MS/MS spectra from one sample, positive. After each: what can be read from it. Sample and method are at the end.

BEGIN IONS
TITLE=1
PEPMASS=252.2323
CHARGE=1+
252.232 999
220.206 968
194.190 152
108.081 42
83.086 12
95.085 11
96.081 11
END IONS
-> Composition C16H30NO+; not identified further. (p = 0.99). RT = 8.1 min.
Peak assignments: 108.081 = C7H10N+ (loss of C9H20O); 194.190 = C13H24N+ (loss of C3H6O); 220.206 = C15H26N+ (loss of CH4O); 252.232 = precursor

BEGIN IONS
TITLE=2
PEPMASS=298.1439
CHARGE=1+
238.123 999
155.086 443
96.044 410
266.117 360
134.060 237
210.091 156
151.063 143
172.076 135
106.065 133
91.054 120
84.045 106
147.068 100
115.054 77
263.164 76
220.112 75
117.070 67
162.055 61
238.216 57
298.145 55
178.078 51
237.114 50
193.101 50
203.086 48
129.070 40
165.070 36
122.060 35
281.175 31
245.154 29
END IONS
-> C18H20NO3+; most likely C18H19NO3 as [M+H]+. No structure assigned. (p = 0.72). RT = 8.1 min.
Peak assignments: 84.045 = C4H6NO+; 91.054 = C7H7+; 96.044 = C5H6NO+; 106.065 = C7H8N+ (loss of C11H12O3); 115.054 = C9H7+ (loss of C9H13NO3); 117.070 = C9H9+ (loss of C9H11NO3); 129.070 = C10H9+ (loss of C8H11NO3); 134.060 = C8H8NO+ (loss of C10H12O2); 147.068 = C9H9NO+•; 151.063 = C8H9NO2+•; 155.086 = C12H11+ (loss of C6H9NO3); 162.055 = C9H8NO2+ (loss of C9H12O); 172.076 = C11H10NO+ (loss of C7H10O2); 193.101 = C15H13+ (loss of C3H7NO3); 203.086 = C16H11+ (loss of C2H9NO3); 210.091 = C14H12NO+ (loss of C4H8O2); 220.112 = C16H14N+ (loss of C2H6O3); 238.123 = C16H16NO+ (loss of C2H4O2); 266.117 = C17H16NO2+ (loss of CH4O); 298.145 = precursor

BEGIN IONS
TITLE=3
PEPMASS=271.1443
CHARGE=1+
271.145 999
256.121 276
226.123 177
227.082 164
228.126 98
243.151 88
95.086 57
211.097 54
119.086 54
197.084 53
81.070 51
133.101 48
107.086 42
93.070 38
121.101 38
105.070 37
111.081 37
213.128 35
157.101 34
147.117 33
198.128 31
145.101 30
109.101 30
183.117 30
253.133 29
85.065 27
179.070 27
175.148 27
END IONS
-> C16H19N2O2+; most likely C16H18N2O2 as [M+H]+. No structure assigned. (p = 0.93). RT = 8.1 min.
Peak assignments: 81.070 = C6H9+ (loss of C10H10N2O2); 85.065 = C5H9O+ (loss of C11H10N2O); 93.070 = C7H9+ (loss of C9H10N2O2); 95.086 = C7H11+ (loss of C9H8N2O2); 105.070 = C8H9+ (loss of C8H10N2O2); 107.086 = C8H11+ (loss of C8H8N2O2); 109.101 = C8H13+ (loss of C8H6N2O2); 111.081 = C7H11O+ (loss of C9H8N2O); 119.086 = C9H11+ (loss of C7H8N2O2); 133.101 = C10H13+ (loss of C6H6N2O2); 145.101 = C11H13+ (loss of C5H6N2O2); 147.117 = C11H15+ (loss of C5H4N2O2); 157.101 = C12H13+ (loss of C4H6N2O2); 175.148 = C13H19+ (loss of C3N2O2); 183.117 = C14H15+ (loss of C2H4N2O2); 197.084 = C13H11NO+•; 198.128 = C14H16N+ (loss of C2H3NO2); 213.128 = C15H17O+ (loss of CH2N2O); 226.123 = C15H16NO+ (loss of CH3NO); 227.082 = C13H11N2O2+ (loss of C3H8); 228.126 = C14H16N2O+•; 253.133 = C16H17N2O+ (loss of H2O); 256.121 = C15H16N2O2+•; 271.145 = precursor

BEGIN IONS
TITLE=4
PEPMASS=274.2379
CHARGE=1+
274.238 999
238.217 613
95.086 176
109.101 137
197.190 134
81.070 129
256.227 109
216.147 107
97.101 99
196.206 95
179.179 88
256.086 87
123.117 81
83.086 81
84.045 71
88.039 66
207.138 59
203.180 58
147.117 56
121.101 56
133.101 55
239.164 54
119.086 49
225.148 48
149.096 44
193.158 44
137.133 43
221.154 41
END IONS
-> Composition C15H32NO3+; not identified further. (p = 0.93). RT = 8.1 min.
Peak assignments: 81.070 = C6H9+ (loss of C9H23NO3); 83.086 = C6H11+ (loss of C9H21NO3); 84.045 = C4H6NO+ (loss of C11H26O2); 88.039 = C3H6NO2+ (loss of C12H26O); 95.086 = C7H11+ (loss of C8H21NO3); 97.101 = C7H13+ (loss of C8H19NO3); 109.101 = C8H13+ (loss of C7H19NO3); 119.086 = C9H11+ (loss of C6H21NO3); 123.117 = C9H15+ (loss of C6H17NO3); 133.101 = C10H13+ (loss of C5H19NO3); 137.133 = C10H17+ (loss of C5H15NO3); 147.117 = C11H15+ (loss of C4H17NO3); 149.096 = C10H13O+ (loss of C5H19NO2); 179.179 = C13H23+ (loss of C2H9NO3); 193.158 = C13H21O+ (loss of C2H11NO2); 196.206 = C13H26N+ (loss of C2H6O3); 197.190 = C13H25O+ (loss of C2H7NO2); 203.180 = C15H23+ (loss of H9NO3); 238.217 = C15H28NO+ (loss of 2 H2O); 256.227 = C15H30NO2+ (loss of H2O); 274.238 = precursor

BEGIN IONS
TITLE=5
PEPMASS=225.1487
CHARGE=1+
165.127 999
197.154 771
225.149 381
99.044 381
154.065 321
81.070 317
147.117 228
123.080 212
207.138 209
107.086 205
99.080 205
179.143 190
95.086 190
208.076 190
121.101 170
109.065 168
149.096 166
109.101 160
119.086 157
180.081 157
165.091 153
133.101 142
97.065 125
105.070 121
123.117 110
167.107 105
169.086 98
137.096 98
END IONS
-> Composition C13H21O3+; not identified further. (p = 1.00). RT = 8.2 min.
Peak assignments: 81.070 = C6H9+ (loss of C7H12O3); 95.086 = C7H11+ (loss of C6H10O3); 97.065 = C6H9O+ (loss of C7H12O2); 99.044 = C5H7O2+ (loss of C8H14O); 99.080 = C6H11O+ (loss of C7H10O2); 105.070 = C8H9+ (loss of C5H12O3); 107.086 = C8H11+ (loss of C5H10O3); 109.065 = C7H9O+ (loss of C6H12O2); 109.101 = C8H13+ (loss of C5H8O3); 119.086 = C9H11+ (loss of C4H10O3); 123.080 = C8H11O+ (loss of C5H10O2); 123.117 = C9H15+ (loss of C4H6O3); 133.101 = C10H13+ (loss of C3H8O3); 137.096 = C9H13O+ (loss of C4H8O2); 147.117 = C11H15+ (loss of C2H6O3); 149.096 = C10H13O+ (loss of C3H8O2); 165.091 = C10H13O2+ (loss of C3H8O); 165.127 = C11H17O+ (loss of C2H4O2); 167.107 = C10H15O2+ (loss of C3H6O); 169.086 = C9H13O3+ (loss of C4H8); 179.143 = C12H19O+ (loss of CH2O2); 197.154 = C12H21O2+ (loss of CO); 207.138 = C13H19O2+ (loss of H2O); 225.149 = precursor

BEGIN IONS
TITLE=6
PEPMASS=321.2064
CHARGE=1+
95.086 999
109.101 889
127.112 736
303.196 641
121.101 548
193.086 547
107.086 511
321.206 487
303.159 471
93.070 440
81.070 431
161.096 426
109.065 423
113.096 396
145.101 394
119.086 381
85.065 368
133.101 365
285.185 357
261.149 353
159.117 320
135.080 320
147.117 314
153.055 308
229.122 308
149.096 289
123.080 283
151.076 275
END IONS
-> C19H29O4+; most likely C19H28O4 as [M+H]+. No structure assigned. (p = 0.77). RT = 8.2 min.
Peak assignments: 81.070 = C6H9+; 85.065 = C5H9O+; 93.070 = C7H9+; 95.086 = C7H11+; 107.086 = C8H11+; 109.065 = C7H9O+; 109.101 = C8H13+; 113.096 = C7H13O+; 119.086 = C9H11+; 123.080 = C8H11O+ (loss of C11H18O3); 127.112 = C8H15O+ (loss of C11H14O3); 133.101 = C10H13+ (loss of C9H16O4); 135.080 = C9H11O+ (loss of C10H18O3); 145.101 = C11H13+ (loss of C8H16O4); 147.117 = C11H15+ (loss of C8H14O4); 149.096 = C10H13O+ (loss of C9H16O3); 151.076 = C9H11O2+ (loss of C10H18O2); 153.055 = C8H9O3+ (loss of C11H20O); 159.117 = C12H15+ (loss of C7H14O4); 161.096 = C11H13O+ (loss of C8H16O3); 193.086 = C11H13O3+ (loss of C8H16O); 261.149 = C16H21O3+ (loss of C3H8O); 285.185 = C19H25O2+ (loss of 2 H2O); 303.196 = C19H27O3+ (loss of H2O); 321.206 = precursor

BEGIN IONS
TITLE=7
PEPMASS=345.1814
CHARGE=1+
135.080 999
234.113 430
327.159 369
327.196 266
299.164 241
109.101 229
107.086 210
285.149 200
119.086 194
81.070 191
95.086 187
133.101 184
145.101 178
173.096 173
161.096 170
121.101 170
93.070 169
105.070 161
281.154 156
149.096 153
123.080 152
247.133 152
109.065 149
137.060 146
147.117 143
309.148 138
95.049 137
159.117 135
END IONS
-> Composition C19H25N2O4+; not identified further. This ion alone may not settle the call. (p = 0.96). RT = 8.2 min.
Peak assignments: 81.070 = C6H9+; 93.070 = C7H9+; 95.049 = C6H7O+; 95.086 = C7H11+; 105.070 = C8H9+; 107.086 = C8H11+; 109.065 = C7H9O+; 109.101 = C8H13+; 119.086 = C9H11+; 123.080 = C8H11O+; 133.101 = C10H13+; 135.080 = C9H11O+; 137.060 = C8H9O2+; 145.101 = C11H13+; 147.117 = C11H15+ (loss of C8H10N2O4); 149.096 = C10H13O+ (loss of C9H12N2O3); 159.117 = C12H15+ (loss of C7H10N2O4); 161.096 = C11H13O+ (loss of C8H12N2O3); 173.096 = C12H13O+ (loss of C7H12N2O3); 234.113 = C13H16NO3+ (loss of C6H9NO); 247.133 = C15H19O3+ (loss of C4H6N2O); 285.149 = C18H21O3+ (loss of CH4N2O)

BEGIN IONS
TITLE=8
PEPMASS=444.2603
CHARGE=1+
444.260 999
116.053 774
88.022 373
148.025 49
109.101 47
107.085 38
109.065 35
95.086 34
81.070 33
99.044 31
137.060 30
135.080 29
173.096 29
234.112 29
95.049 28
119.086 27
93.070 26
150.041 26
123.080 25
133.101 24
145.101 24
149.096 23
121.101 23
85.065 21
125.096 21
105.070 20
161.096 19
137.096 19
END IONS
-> Ion C23H42NO3S2+; neutral C23H41NO3S2, RDBE 4; structure open. RT = 8.2 min.
Peak assignments: 81.070 = C6H9+; 88.022 = C3H6NS+; 95.086 = C7H11+; 107.085 = C8H11+; 109.065 = C7H9O+; 109.101 = C8H13+; 116.053 = C5H10NS+; 148.025 = C5H10NS2+; 444.260 = precursor

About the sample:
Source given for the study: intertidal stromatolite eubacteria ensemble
Acquired on: Q Exactive
Study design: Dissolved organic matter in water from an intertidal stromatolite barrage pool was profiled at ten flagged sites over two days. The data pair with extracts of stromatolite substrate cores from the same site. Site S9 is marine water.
Sample metadata: site: S10; setting: stromatolite barrage pool; material: pool water (dissolved organic matter); method: C18 reverse phase, positive ESI, Q Exactive
Study: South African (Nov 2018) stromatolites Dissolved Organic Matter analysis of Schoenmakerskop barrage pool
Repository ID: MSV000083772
